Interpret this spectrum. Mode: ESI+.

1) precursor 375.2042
Dominant (above 25% of base peak): 375.2049 [C22H28N2NaO2+ (precursor)]
Intermediate (5-25%): 135.0648
Minor (below 5%): 373.1866; 167.0564; 134.0580 [C6H9NNaO+]; 331.2119; 145.0506 [C7H8NNaO+•]; 162.0919 [C10H12NO+]; 202.1052; 211.2010; 121.0491
Interpretation: Composition C22H28N2NaO2+; not identified further. Another ion of the same compound would help confirm this. Retention time: 280 s.

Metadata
Source: Mus musculus
MS platform: impact
Preparation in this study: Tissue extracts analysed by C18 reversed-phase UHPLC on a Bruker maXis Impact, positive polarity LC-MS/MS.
This injection: method: C18 RP-UHPLC positive maXis Impact; treatment: GBS colonization; material: cervix
Repository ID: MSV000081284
